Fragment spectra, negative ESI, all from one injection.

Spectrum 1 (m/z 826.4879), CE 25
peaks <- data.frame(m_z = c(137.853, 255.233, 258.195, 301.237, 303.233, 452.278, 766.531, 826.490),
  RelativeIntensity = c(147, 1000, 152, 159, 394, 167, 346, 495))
Ion formula C43H73NO12P-; adduct and structure open. (p = 0.92). Observed at 3.5 min.
Assigned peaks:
- 826.490 C43H73NO12P- precursor
- 452.278 C21H43NO7P-
- 303.233 C20H31O2-
- 301.237 C17H33O4-
- 255.233 C16H31O2-

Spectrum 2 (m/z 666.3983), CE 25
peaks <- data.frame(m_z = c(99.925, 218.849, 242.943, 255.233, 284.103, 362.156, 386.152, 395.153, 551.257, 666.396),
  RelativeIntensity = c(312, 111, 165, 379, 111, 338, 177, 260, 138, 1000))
Not annotated. Observed at 3.5 min.

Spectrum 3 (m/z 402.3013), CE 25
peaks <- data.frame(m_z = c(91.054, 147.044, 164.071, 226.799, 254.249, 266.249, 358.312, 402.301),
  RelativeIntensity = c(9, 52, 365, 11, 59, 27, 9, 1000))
Ion formula C25H40NO3-; adduct and structure open. Likely class: Carboxylic acids and derivatives. (p = 1.00). Observed at 3.5 min.
Assigned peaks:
- 402.301 C25H40NO3- precursor
- 266.249 C17H32NO- (loss of C8H8O2)
- 254.249 C16H32NO- (loss of C9H8O2)
- 164.071 C9H10NO2-
- 147.044 C9H7O2-

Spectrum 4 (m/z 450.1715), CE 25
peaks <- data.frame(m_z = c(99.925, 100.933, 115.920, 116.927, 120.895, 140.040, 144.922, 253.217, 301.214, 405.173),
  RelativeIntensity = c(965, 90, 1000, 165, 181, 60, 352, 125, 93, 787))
Unassigned. Observed at 3.7 min.

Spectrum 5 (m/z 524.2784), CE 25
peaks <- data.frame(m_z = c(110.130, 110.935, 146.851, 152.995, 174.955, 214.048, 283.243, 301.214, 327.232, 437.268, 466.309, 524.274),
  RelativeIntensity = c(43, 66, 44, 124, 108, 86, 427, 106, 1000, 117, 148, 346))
Fragments are those of a lysophosphatidylethanolamine. Mass fits LPE 22:6, C27H44NO7P, as [M-H]-. The chain is known only by its carbons and double bonds. Observed at 3.7 min.
Assigned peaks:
- 524.274 C27H43NO7P- precursor
- 327.232 C22H31O2- (loss of C5H12NO5P)
- 283.243 C21H31-
- 214.048 C5H13NO6P-
- 152.995 C3H6O5P-

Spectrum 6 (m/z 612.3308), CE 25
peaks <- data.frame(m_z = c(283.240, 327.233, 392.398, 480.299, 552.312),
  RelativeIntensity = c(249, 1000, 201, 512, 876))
Lipid: LPC 22:6 (C30H50NO7P, [M+HCOO]-). Double-bond position and branching are not determined. Observed at 3.7 min.
Assigned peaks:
- 327.233 C22H31O2-

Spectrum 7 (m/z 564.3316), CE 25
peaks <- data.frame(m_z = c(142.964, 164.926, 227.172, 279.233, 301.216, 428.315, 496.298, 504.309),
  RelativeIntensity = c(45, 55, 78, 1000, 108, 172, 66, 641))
Fragments are those of a lysophosphatidylcholine. Mass fits LPC 18:2, C26H50NO7P, as [M+HCOO]-. The chain is known only by its carbons and double bonds. Observed at 3.7 min.
Assigned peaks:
- 504.309 C25H47NO7P- (loss of C2H4O2)
- 428.315 C20H47NO6P- (loss of C7H4O3)
- 279.233 C18H31O2-

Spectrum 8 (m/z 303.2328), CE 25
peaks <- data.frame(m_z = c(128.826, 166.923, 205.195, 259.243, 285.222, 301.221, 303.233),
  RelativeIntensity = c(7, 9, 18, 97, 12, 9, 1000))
Ion formula C20H31O2-; adduct and structure open. Likely class: Fatty Acyls. (p = 1.00). Observed at 3.7 min.
Assigned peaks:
- 303.233 C20H31O2- precursor
- 285.222 C20H29O- (loss of H2O)
- 259.243 C19H31- (loss of CO2)
- 205.195 C15H25- (loss of C5H6O2)

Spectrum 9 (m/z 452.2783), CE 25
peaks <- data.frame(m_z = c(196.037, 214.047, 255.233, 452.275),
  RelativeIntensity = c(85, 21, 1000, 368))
Fragments are those of a lysophosphatidylethanolamine. Mass fits LPE 16:0, C21H44NO7P, as [M-H]-. Observed at 3.5 min.
Assigned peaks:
- 452.275 C21H43NO7P- precursor
- 255.233 C16H31O2- (loss of C5H12NO5P)
- 196.037 C5H11NO5P-

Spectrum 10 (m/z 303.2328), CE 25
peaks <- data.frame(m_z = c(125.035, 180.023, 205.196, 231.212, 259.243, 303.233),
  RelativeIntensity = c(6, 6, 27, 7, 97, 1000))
C20H31O2-; most likely C20H32O2 as [M-H]-. No structure assigned. (p = 0.93). Observed at 3.6 min.
Assigned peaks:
- 303.233 C20H31O2- precursor
- 259.243 C19H31- (loss of CO2)
- 231.212 C17H27- (loss of C3H4O2)
- 205.196 C15H25- (loss of C5H6O2)

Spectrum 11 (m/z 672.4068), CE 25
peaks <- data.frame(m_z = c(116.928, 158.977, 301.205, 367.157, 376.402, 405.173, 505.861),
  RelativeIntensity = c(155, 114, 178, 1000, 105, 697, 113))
No annotation. Observed at 3.7 min.

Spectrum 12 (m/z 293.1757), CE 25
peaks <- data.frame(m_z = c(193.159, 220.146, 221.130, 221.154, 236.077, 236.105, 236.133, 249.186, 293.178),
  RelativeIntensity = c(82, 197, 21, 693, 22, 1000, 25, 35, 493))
Ion formula C17H25O4-; adduct and structure open. (p = 1.00). Observed at 3.5 min.
Assigned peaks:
- 293.178 C17H25O4- precursor
- 236.105 C13H16O4-•
- 221.154 C14H21O2- (loss of C3H4O2)
- 220.146 C14H20O2-•
- 193.159 C13H21O- (loss of C4H4O3)

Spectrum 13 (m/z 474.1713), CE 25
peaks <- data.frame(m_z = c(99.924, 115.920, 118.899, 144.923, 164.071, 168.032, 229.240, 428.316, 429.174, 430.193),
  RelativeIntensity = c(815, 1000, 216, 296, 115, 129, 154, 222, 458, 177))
Unassigned. Observed at 3.5 min.

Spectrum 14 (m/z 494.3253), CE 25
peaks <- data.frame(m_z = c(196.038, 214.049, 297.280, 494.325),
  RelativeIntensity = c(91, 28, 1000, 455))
lysophosphatidylethanolamine; LPE 19:0; C24H50NO7P; [M-H]-. Observed at 3.6 min.
Assigned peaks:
- 494.325 C24H49NO7P- precursor
- 297.280 C19H37O2- (loss of C5H12NO5P)
- 196.038 C5H11NO5P-

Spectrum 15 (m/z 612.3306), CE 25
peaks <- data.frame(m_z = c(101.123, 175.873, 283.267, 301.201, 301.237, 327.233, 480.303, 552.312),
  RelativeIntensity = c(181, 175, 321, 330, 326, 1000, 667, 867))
[M+HCOO]- of LPC 22:6, C30H50NO7P (rule-based lipid annotation). Double-bond position and branching are not determined. Observed at 3.5 min.
Assigned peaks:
- 327.233 C22H31O2-
- 301.237 C17H33O4-

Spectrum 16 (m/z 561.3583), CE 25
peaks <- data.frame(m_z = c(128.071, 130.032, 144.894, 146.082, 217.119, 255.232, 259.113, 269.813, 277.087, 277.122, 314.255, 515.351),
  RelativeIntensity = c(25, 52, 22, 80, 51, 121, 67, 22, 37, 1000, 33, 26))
Ion formula C28H53N2O7S-; adduct and structure open. (p = 0.91). Observed at 3.6 min.
Assigned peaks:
- 255.232 C16H31O2-
- 217.119 C9H17N2O4-
- 146.082 C6H12NO3-
- 130.032 C5H8NOS-

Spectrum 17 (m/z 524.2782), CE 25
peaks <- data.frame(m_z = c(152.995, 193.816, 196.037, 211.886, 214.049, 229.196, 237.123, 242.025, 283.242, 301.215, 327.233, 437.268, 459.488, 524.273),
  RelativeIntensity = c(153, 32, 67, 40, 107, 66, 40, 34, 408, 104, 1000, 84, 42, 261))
Fragments are those of a lysophosphatidylethanolamine. Mass fits LPE 22:6, C27H44NO7P, as [M-H]-. The chain is known only by its carbons and double bonds. Observed at 3.6 min.
Assigned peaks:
- 524.273 C27H43NO7P- precursor
- 327.233 C22H31O2- (loss of C5H12NO5P)
- 283.242 C21H31-
- 229.196 C17H25-
- 214.049 C5H13NO6P-
- 196.037 C5H11NO5P-
- 152.995 C3H6O5P-

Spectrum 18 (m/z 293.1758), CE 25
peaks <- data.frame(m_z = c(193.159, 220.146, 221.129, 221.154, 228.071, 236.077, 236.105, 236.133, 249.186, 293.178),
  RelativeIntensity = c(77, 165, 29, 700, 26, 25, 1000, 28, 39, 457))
Ion formula C17H25O4-; adduct and structure open. (p = 1.00). Observed at 3.6 min.
Assigned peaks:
- 293.178 C17H25O4- precursor
- 236.105 C13H16O4-•
- 221.154 C14H21O2- (loss of C3H4O2)
- 220.146 C14H20O2-•
- 193.159 C13H21O- (loss of C4H4O3)

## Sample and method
Acquired on: Thermo Q Exactive Plus Orbitrap
Preparation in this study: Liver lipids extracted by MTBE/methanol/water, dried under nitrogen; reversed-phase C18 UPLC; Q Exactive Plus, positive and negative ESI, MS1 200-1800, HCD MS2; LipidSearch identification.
Sample metadata: method: negative mode, reversed phase C18; run type: pooled QC; chromatography: Reversed phase; ACQUITY UPLC CSH C18 (100 x 2.1mm,1.7um); material: Liver
Study: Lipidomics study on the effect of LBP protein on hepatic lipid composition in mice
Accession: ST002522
